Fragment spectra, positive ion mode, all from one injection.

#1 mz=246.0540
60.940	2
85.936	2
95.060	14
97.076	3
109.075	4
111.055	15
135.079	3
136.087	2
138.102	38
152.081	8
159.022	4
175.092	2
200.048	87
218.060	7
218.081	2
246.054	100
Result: Formula only (level 4): C8H11N3O4S, [M+H]+. tR 1.5 min.
Annotated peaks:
- m/z 95.060 C5H7N2+
- m/z 109.075 C6H9N2+
- m/z 111.055 C5H7N2O+
- m/z 138.102 C7H12N3+
- m/z 152.081 C7H10N3O+ (loss of CH2O3S)
- m/z 159.022 C5H7N2O2S+ (loss of C3H5NO2)
- m/z 200.048 C7H10N3O2S+ (loss of CH2O2)
- m/z 246.054 C8H12N3O4S+ (precursor)

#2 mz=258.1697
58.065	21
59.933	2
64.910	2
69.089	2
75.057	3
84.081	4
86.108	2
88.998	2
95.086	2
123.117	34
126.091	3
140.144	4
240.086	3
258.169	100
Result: Likely formula C13H23NO4 ([M+H]+, ion C13H24NO4+). tR 1.6 min.
Annotated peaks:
- m/z 58.065 C3H8N+
- m/z 84.081 C5H10N+
- m/z 95.086 C7H11+
- m/z 123.117 C9H15+
- m/z 126.091 C7H12NO+
- m/z 140.144 C9H18N+
- m/z 258.169 C13H24NO4+ (precursor)
Ranked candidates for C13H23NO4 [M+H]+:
- 4-oxo-4-(2,2,6,6-tetramethylpiperidin-4-yl)oxybutanoic acid, CC1(C)CC(OC(=O)CCC(=O)O)CC(C)(C)N1 (39%)
- COC(=O)CC(=O)OC1CC(C)(C)NC(C)(C)C1 (7%)
- something else (54%)

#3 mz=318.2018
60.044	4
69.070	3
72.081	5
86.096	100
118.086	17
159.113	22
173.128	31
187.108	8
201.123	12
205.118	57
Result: Likely formula C14H27N3O5 ([M+H]+, ion C14H28N3O5+). Class: Polypeptides. tR 3.4 min.
Annotated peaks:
- m/z 60.044 C2H6NO+
- m/z 72.081 C4H10N+
- m/z 86.096 C5H12N+
- m/z 118.086 C5H12NO2+
- m/z 159.113 C7H15N2O2+
- m/z 173.128 C8H17N2O2+
- m/z 187.108 C8H15N2O3+
- m/z 201.123 C9H17N2O3+
- m/z 205.118 C8H17N2O4+
Ranked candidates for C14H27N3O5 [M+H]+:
- Ile-Ser-Val, CCC(C)C(N)C(=O)NC(CO)C(=O)NC(C(=O)O)C(C)C (44%)
- something else (56%)

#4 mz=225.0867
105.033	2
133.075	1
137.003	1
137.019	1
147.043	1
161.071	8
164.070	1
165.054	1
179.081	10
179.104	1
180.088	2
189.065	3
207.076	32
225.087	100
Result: Likely formula C10H12N2O4 ([M+H]+, ion C10H13N2O4+). tR 3.6 min.
Annotated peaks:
- m/z 105.033 C7H5O+
- m/z 133.075 C8H9N2+ (loss of C2H4O4)
- m/z 161.071 C9H9N2O+ (loss of CH2O2 + H2O)
- m/z 179.081 C9H11N2O2+ (loss of CH2O2)
- m/z 189.065 C10H9N2O2+ (loss of 2 H2O)
- m/z 207.076 C10H11N2O3+ (loss of H2O)
- m/z 225.087 C10H13N2O4+ (precursor)
Ranked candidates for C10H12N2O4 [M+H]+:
- 3-[5-(2-carboxyethyl)pyrazin-2-yl]propanoic acid, O=C(O)CCc1cnc(CCC(=O)O)cn1 (23%)
- something else (77%)

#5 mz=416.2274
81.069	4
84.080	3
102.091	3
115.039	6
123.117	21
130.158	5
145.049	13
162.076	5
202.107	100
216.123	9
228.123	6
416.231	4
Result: Likely formula C20H33NO8 ([M+H]+, ion C20H34NO8+). tR 4.7 min.
Annotated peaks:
- m/z 81.069 C6H9+
- m/z 115.039 C5H7O3+
- m/z 123.117 C9H15+
- m/z 130.158 C8H20N+
- m/z 145.049 C6H9O4+
- m/z 162.076 C6H12NO4+
- m/z 202.107 C9H16NO4+
- m/z 216.123 C10H18NO4+
- m/z 228.123 C11H18NO4+
- m/z 416.231 C20H34NO8+ (precursor)
Ranked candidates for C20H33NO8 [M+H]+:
- COC(=O)CCC(=O)OC1CC(C)(C)N(CCOC(=O)CCC(=O)O)C(C)(C)C1 (in silico) (21%)
- something else (79%)

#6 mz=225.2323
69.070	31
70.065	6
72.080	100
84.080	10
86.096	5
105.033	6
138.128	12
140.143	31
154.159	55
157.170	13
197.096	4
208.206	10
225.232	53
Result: Ion formula C14H29N2+; adduct and structure open. Class: Organonitrogen compounds. tR 5.4 min.
Annotated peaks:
- m/z 69.070 C5H9+
- m/z 70.065 C4H8N+
- m/z 72.080 C4H10N+
- m/z 84.080 C5H10N+
- m/z 86.096 C5H12N+
- m/z 138.128 C9H16N+ (loss of C5H13N)
- m/z 140.143 C9H18N+ (loss of C5H11N)
- m/z 154.159 C10H20N+ (loss of C4H9N)
- m/z 157.170 C9H21N2+ (loss of C5H8)
- m/z 208.206 C14H26N+ (loss of NH3)
- m/z 225.232 C14H29N2+ (precursor)

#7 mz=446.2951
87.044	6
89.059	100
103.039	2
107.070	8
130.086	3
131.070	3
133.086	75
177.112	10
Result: Likely formula C19H40O10 ([M+NH4]+, ion C19H44NO10+). Class: Organooxygen compounds. tR 5.6 min.
Annotated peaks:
- m/z 87.044 C4H7O2+
- m/z 89.059 C4H9O2+
- m/z 107.070 C4H11O3+
- m/z 133.086 C6H13O3+
- m/z 177.112 C8H17O4+
Ranked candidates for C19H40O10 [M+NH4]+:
- CC(O)COCCOCCOCCOCCOCCOCCOCCOCCO (27%)
- CC(CO)OCCOCCOCCOCCOCCOCCOCCOCCO (in silico) (9%)
- nonaethylene glycol monomethyl ether, COCCOCCOCCOCCOCCOCCOCCOCCOCCO (7%)
- OCCCOCCOCCOCCOCCOCCOCCOCCOCCO (in silico) (4%)
- something else (53%)

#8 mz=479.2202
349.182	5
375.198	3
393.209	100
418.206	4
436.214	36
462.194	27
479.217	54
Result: Formula only (level 4): C24H31NO6S, [M+NH4]+. tR 5.9 min.
Annotated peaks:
- m/z 349.182 C20H29O3S+
- m/z 393.209 C22H33O4S+ (loss of C2H2N2O2)
- m/z 436.214 C23H34NO5S+ (loss of HNCO)
- m/z 462.194 C24H32NO6S+ (loss of NH3)
- m/z 479.217 C24H35N2O6S+ (precursor)

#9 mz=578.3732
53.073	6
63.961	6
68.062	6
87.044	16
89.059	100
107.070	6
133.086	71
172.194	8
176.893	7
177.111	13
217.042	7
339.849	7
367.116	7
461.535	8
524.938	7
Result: Likely formula C25H52O13 ([M+NH4]+, ion C25H56NO13+). Class: Organooxygen compounds. tR 6.9 min.
Annotated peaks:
- m/z 87.044 C4H7O2+
- m/z 89.059 C4H9O2+
- m/z 107.070 C4H11O3+
- m/z 133.086 C6H13O3+
- m/z 177.111 C8H17O4+
Ranked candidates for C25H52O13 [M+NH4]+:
- COCCOCCOCCOCCOCCOCCOCCOCCOCCOCCOCCOCCO (24%)
- OCCOCCOCCOCCOCCOCCCOCCOCCOCCOCCOCCOCCO (in silico) (6%)
- something else (70%)

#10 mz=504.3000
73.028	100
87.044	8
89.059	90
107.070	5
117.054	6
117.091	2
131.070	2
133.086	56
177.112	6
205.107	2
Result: Likely formula C21H42O12 ([M+NH4]+, ion C21H46NO12+). Class: Carboxylic acids and derivatives. tR 7.2 min.
Annotated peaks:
- m/z 73.028 C3H5O2+
- m/z 87.044 C4H7O2+
- m/z 89.059 C4H9O2+
- m/z 107.070 C4H11O3+
- m/z 117.054 C5H9O3+
- m/z 133.086 C6H13O3+
- m/z 177.112 C8H17O4+

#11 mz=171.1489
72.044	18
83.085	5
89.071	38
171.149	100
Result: Likely formula C9H18N2O ([M+H]+, ion C9H19N2O+). tR 8.0 min.
Annotated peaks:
- m/z 72.044 C3H6NO+ (loss of C6H13N)
- m/z 83.085 C6H11+ (loss of C3H8N2O)
- m/z 89.071 C3H9N2O+ (loss of C6H10)
- m/z 171.149 C9H19N2O+ (precursor)
Ranked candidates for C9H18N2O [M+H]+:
- 3-Cyclohexyl-1,1-dimethylurea, CN(C)C(=O)NC1CCCCC1 (28%)
- something else (72%)

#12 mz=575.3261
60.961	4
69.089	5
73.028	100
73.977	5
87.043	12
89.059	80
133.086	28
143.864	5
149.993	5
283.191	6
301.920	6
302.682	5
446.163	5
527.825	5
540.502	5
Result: Likely formula C25H50O14 ([M+H]+, ion C25H51O14+). Class: Carboxylic acids and derivatives. tR 8.0 min.
Annotated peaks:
- m/z 73.028 C3H5O2+
- m/z 87.043 C4H7O2+
- m/z 89.059 C4H9O2+
- m/z 133.086 C6H13O3+
Ranked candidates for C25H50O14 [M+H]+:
- O=COCCOCCOCCOCCOCCOCCOCCOCCOCCOCCOCCOCCO (in silico) (16%)
- O=C(O)CCOCCOCCOCCOCCOCCOCCOCCOCCOCCOCCOCCO (6%)
- COC(=O)COCCOCCOCCOCCOCCOCCOCCOCCOCCOCCOCCO (4%)
- something else (74%)

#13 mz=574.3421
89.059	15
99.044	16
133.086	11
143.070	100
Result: Likely formula C25H48O13 ([M+NH4]+, ion C25H52NO13+). tR 8.2 min.
Annotated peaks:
- m/z 89.059 C4H9O2+
- m/z 99.044 C5H7O2+
- m/z 133.086 C6H13O3+
- m/z 143.070 C7H11O3+
Ranked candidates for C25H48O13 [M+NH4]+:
- C=CC(=O)OCCOCCOCCOCCOCCOCCOCCOCCOCCOCCOCCO (20%)
- CC(=O)CCC(=O)OCCOCCOCCOCCOCCOCCOCCOCCOCCOCCO (in silico) (13%)
- something else (67%)

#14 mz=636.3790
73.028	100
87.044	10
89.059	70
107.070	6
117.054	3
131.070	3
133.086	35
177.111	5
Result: Likely formula C27H54O15 ([M+NH4]+, ion C27H58NO15+). Class: Carboxylic acids and derivatives. tR 8.2 min.
Annotated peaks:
- m/z 73.028 C3H5O2+
- m/z 87.044 C4H7O2+
- m/z 89.059 C4H9O2+
- m/z 107.070 C4H11O3+
- m/z 133.086 C6H13O3+
- m/z 177.111 C8H17O4+
Ranked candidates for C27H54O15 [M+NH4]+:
- O=C(O)CCOCCOCCOCCOCCOCCOCCOCCOCCOCCOCCOCCOCCO (16%)
- O=COCCOCCOCCOCCOCCOCCOCCOCCOCCOCCOCCOCCOCCO (in silico) (11%)
- COC(=O)COCCOCCOCCOCCOCCOCCOCCOCCOCCOCCOCCOCCO (7%)
- something else (66%)

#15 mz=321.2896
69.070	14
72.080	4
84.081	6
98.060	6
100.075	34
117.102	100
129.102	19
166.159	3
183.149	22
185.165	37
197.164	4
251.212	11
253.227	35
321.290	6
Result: Best ion formula, uncertain: C20H37N2O+. tR 8.5 min.
Annotated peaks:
- m/z 69.070 C5H9+
- m/z 84.081 C5H10N+
- m/z 98.060 C5H8NO+
- m/z 100.075 C5H10NO+
- m/z 117.102 C5H13N2O+
- m/z 129.102 C6H13N2O+
- m/z 183.149 C10H19N2O+
- m/z 185.165 C10H21N2O+
- m/z 251.212 C15H27N2O+ (loss of C5H10)
- m/z 253.227 C15H29N2O+ (loss of C5H8)
- m/z 321.290 C20H37N2O+ (precursor)

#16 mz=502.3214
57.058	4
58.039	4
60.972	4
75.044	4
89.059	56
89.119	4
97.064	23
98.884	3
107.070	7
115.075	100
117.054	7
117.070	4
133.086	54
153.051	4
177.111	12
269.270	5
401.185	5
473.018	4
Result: Likely formula C22H44O11 ([M+NH4]+, ion C22H48NO11+). tR 8.5 min.
Annotated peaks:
- m/z 89.059 C4H9O2+
- m/z 97.064 C6H9O+
- m/z 107.070 C4H11O3+
- m/z 115.075 C6H11O2+
- m/z 117.054 C5H9O3+
- m/z 117.070 C9H9+
- m/z 133.086 C6H13O3+
- m/z 177.111 C8H17O4+
Ranked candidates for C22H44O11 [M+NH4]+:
- CCCC(=O)OCCOCCOCCOCCOCCOCCOCCOCCOCCO (47%)
- CC(C)C(=O)OCCOCCOCCOCCOCCOCCOCCOCCOCCO (in silico) (6%)
- C=COCCOCCOCCOCCOCCOCCOCCOCCOCCOCCO (5%)
- something else (42%)

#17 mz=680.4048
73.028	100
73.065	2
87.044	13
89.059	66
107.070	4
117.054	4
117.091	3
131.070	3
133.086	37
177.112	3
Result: Likely formula C29H58O16 ([M+NH4]+, ion C29H62NO16+). Class: Carboxylic acids and derivatives. tR 8.6 min.
Annotated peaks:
- m/z 73.028 C3H5O2+
- m/z 87.044 C4H7O2+
- m/z 89.059 C4H9O2+
- m/z 107.070 C4H11O3+
- m/z 133.086 C6H13O3+
Ranked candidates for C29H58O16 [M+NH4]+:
- O=COCCOCCOCCOCCOCCOCCOCCOCCOCCOCCOCCOCCOCCOCCO (in silico) (18%)
- O=C(O)CCOCCOCCOCCOCCOCCOCCOCCOCCOCCOCCOCCOCCOCCO (7%)
- COC(=O)COCCOCCOCCOCCOCCOCCOCCOCCOCCOCCOCCOCCOCCO (4%)
- something else (71%)

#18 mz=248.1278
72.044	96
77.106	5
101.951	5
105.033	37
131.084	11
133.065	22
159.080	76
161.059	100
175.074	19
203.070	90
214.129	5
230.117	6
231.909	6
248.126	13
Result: Likely formula C14H17NO3 ([M+H]+, ion C14H18NO3+). tR 8.7 min.
Annotated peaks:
- m/z 72.044 C3H6NO+
- m/z 105.033 C7H5O+
- m/z 131.084 C10H11+
- m/z 133.065 C9H9O+
- m/z 159.080 C11H11O+ (loss of C3H7NO2)
- m/z 161.059 C10H9O2+ (loss of C4H9NO)
- m/z 175.074 C11H11O2+ (loss of C3H7NO)
- m/z 203.070 C12H11O3+ (loss of C2H7N)
- m/z 230.117 C14H16NO2+ (loss of H2O)
- m/z 248.126 C14H18NO3+ (precursor)

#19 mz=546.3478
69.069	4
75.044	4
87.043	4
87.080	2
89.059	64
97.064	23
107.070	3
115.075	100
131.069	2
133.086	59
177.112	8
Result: Likely formula C24H48O12 ([M+NH4]+, ion C24H52NO12+). tR 8.8 min.
Annotated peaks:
- m/z 75.044 C3H7O2+
- m/z 87.043 C4H7O2+
- m/z 89.059 C4H9O2+
- m/z 97.064 C6H9O+
- m/z 115.075 C6H11O2+
- m/z 133.086 C6H13O3+
- m/z 177.112 C8H17O4+
Ranked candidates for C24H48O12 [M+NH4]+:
- CC(C)C(=O)OCCOCCOCCOCCOCCOCCOCCOCCOCCOCCO (34%)
- CCCC(=O)OCCOCCOCCOCCOCCOCCOCCOCCOCCOCCO (in silico) (9%)
- C=COCCOCCOCCOCCOCCOCCOCCOCCOCCOCCOCCO (5%)
- something else (52%)

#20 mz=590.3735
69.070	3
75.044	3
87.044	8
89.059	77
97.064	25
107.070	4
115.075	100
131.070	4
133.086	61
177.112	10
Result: Likely formula C26H52O13 ([M+NH4]+, ion C26H56NO13+). tR 9.1 min.
Annotated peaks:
- m/z 87.044 C4H7O2+
- m/z 89.059 C4H9O2+
- m/z 97.064 C6H9O+
- m/z 107.070 C4H11O3+
- m/z 115.075 C6H11O2+
- m/z 133.086 C6H13O3+
- m/z 177.112 C8H17O4+
Ranked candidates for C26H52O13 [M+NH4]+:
- CCCC(=O)OCCOCCOCCOCCOCCOCCOCCOCCOCCOCCOCCO (34%)
- C=COCCOCCOCCOCCOCCOCCOCCOCCOCCOCCOCCOCCO (9%)
- CC(C)C(=O)OCCOCCOCCOCCOCCOCCOCCOCCOCCOCCOCCO (in silico) (4%)
- something else (53%)

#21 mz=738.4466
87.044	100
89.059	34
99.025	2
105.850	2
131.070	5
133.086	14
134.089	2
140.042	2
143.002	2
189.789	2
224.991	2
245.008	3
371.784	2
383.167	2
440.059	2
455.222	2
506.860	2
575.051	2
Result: Likely formula C32H64O17 ([M+NH4]+, ion C32H68NO17+). Class: Organooxygen compounds. tR 9.2 min.
Annotated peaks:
- m/z 87.044 C4H7O2+
- m/z 89.059 C4H9O2+
- m/z 131.070 C6H11O3+
- m/z 133.086 C6H13O3+
Ranked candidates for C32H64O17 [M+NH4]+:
- CC(=O)OCCOCCOCCOCCOCCOCCOCCOCCOCCOCCOCCOCCOCCOCCOCCO (44%)
- something else (56%)

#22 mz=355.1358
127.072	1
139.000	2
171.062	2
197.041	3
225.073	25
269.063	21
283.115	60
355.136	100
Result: Likely formula C15H24O8 ([M+Na]+, ion C15H24NaO8+). Class: Carboxylic acids and derivatives. tR 9.4 min.
Annotated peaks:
- m/z 197.041 C7H10NaO5+
- m/z 225.073 C9H14NaO5+
- m/z 269.063 C10H14NaO7+ (loss of C5H10O)
- m/z 283.115 C12H20NaO6+ (loss of C3H4O2)
- m/z 355.136 C15H24NaO8+ (precursor)

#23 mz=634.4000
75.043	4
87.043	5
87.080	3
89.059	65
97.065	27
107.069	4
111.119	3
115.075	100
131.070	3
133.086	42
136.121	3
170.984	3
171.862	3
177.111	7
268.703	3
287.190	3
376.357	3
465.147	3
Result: Likely formula C28H56O14 ([M+NH4]+, ion C28H60NO14+). tR 9.6 min.
Annotated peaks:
- m/z 75.043 C3H7O2+
- m/z 87.043 C4H7O2+
- m/z 89.059 C4H9O2+
- m/z 97.065 C6H9O+
- m/z 107.069 C4H11O3+
- m/z 115.075 C6H11O2+
- m/z 133.086 C6H13O3+
Ranked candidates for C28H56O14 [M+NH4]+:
- CCCC(=O)OCCOCCOCCOCCOCCOCCOCCOCCOCCOCCOCCOCCO (28%)
- O=C(O)CCCCCOCCOCCOCCOCCOCCOCCOCCOCCOCCOCCOCCO (in silico) (4%)
- something else (68%)

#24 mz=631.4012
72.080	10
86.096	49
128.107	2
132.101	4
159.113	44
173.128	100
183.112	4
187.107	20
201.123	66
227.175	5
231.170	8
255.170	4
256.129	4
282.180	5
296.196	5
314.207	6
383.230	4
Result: Likely formula C29H54N6O9 ([M+H]+, ion C29H55N6O9+). Class: Carboxylic acids and derivatives. tR 9.7 min.
Annotated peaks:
- m/z 72.080 C4H10N+
- m/z 86.096 C5H12N+
- m/z 159.113 C7H15N2O2+
- m/z 173.128 C8H17N2O2+
- m/z 183.112 C9H15N2O2+
- m/z 187.107 C8H15N2O3+
- m/z 201.123 C9H17N2O3+
- m/z 227.175 C12H23N2O2+
- m/z 231.170 C11H23N2O3+
- m/z 282.180 C14H24N3O3+
- m/z 296.196 C15H26N3O3+
- m/z 314.207 C15H28N3O4+

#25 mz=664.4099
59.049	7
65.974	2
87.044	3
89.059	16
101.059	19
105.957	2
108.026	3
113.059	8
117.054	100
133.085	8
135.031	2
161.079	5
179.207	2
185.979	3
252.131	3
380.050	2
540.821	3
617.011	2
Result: Likely formula C29H58O15 ([M+NH4]+, ion C29H62NO15+). tR 9.8 min.
Annotated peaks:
- m/z 59.049 C3H7O+
- m/z 89.059 C4H9O2+
- m/z 101.059 C5H9O2+
- m/z 113.059 C6H9O2+
- m/z 117.054 C5H9O3+
- m/z 133.085 C6H13O3+
- m/z 161.079 C7H13O4+
Ranked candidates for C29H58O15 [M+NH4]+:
- CCOCCOCCOCCOCCOCCOCCOCCOCCOCCOCCOCCOCCOCC(=O)OC (17%)
- CCOC(=O)CCOCCOCCOCCOCCOCCOCCOCCOCCOCCOCCOCCOCCO (5%)
- something else (78%)

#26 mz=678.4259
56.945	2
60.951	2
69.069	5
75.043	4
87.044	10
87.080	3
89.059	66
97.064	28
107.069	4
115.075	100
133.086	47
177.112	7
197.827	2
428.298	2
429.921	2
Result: Likely formula C30H60O15 ([M+NH4]+, ion C30H64NO15+). tR 9.9 min.
Annotated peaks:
- m/z 69.069 C5H9+
- m/z 87.044 C4H7O2+
- m/z 89.059 C4H9O2+
- m/z 97.064 C6H9O+
- m/z 107.069 C4H11O3+
- m/z 115.075 C6H11O2+
- m/z 133.086 C6H13O3+
- m/z 177.112 C8H17O4+
Ranked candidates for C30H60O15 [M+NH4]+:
- CC(C)(C)OC(=O)COCCOCCOCCOCCOCCOCCOCCOCCOCCOCCOCCOCCO (8%)
- C=COCCOCCOCCOCCOCCOCCOCCOCCOCCOCCOCCOCCOCCOCCO (6%)
- O=C(O)CCCCCOCCOCCOCCOCCOCCOCCOCCOCCOCCOCCOCCOCCO (in silico) (3%)
- CCCC(=O)OCCOCCOCCOCCOCCOCCOCCOCCOCCOCCOCCOCCOCCO (in silico) (3%)
- something else (80%)

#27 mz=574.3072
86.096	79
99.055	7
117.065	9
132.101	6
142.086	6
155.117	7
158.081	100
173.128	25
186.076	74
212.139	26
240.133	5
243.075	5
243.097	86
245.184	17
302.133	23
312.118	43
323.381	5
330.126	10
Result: Likely formula C25H43N5O10 ([M+H]+, ion C25H44N5O10+). tR 9.9 min.
Annotated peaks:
- m/z 86.096 C5H12N+
- m/z 99.055 C4H7N2O+
- m/z 117.065 C4H9N2O2+
- m/z 132.101 C6H14NO2+
- m/z 142.086 C7H12NO2+
- m/z 155.117 C8H15N2O+
- m/z 158.081 C7H12NO3+
- m/z 173.128 C8H17N2O2+
- m/z 186.076 C8H12NO4+
- m/z 212.139 C10H18N3O2+
- m/z 240.133 C11H18N3O3+
- m/z 243.097 C10H15N2O5+
- m/z 302.133 C12H20N3O6+
- m/z 312.118 C13H18N3O6+

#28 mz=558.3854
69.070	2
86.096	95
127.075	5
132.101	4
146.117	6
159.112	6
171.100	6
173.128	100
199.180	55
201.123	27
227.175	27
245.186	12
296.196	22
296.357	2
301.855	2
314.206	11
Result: Likely formula C27H51N5O7 ([M+H]+, ion C27H52N5O7+). tR 10.3 min.
Annotated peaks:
- m/z 86.096 C5H12N+
- m/z 127.075 C7H11O2+
- m/z 146.117 C7H16NO2+
- m/z 159.112 C7H15N2O2+
- m/z 171.100 C9H15O3+
- m/z 173.128 C8H17N2O2+
- m/z 199.180 C11H23N2O+
- m/z 201.123 C9H17N2O3+
- m/z 227.175 C12H23N2O2+
- m/z 245.186 C12H25N2O3+
- m/z 296.196 C15H26N3O3+
- m/z 314.206 C15H28N3O4+

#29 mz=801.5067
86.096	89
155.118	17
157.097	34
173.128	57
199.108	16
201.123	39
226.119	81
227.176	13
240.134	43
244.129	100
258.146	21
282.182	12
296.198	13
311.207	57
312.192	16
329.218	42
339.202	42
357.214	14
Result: Likely formula C37H68N8O11 ([M+H]+, ion C37H69N8O11+). Class: Carboxylic acids and derivatives. tR 10.5 min.
Annotated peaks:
- m/z 86.096 C5H12N+
- m/z 155.118 C8H15N2O+
- m/z 157.097 C7H13N2O2+
- m/z 173.128 C8H17N2O2+
- m/z 199.108 C9H15N2O3+
- m/z 201.123 C9H17N2O3+
- m/z 226.119 C10H16N3O3+
- m/z 227.176 C12H23N2O2+
- m/z 240.134 C11H18N3O3+
- m/z 258.146 C12H16N7+
- m/z 282.182 C16H26O4+•
- m/z 296.198 C17H28O4+•
- m/z 311.207 C15H27N4O3+
- m/z 357.214 C17H25N8O+

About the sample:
Source given for the study: environmental samples
Acquired on: Q Exactive
Preparation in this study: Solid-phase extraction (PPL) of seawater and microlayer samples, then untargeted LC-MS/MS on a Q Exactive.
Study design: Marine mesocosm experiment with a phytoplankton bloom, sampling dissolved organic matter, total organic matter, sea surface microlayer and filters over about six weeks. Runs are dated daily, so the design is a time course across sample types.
Extract: solid-phase extraction (PPL)
Setting: seaspray mesocosm
Material: sea surface microlayer
Dataset: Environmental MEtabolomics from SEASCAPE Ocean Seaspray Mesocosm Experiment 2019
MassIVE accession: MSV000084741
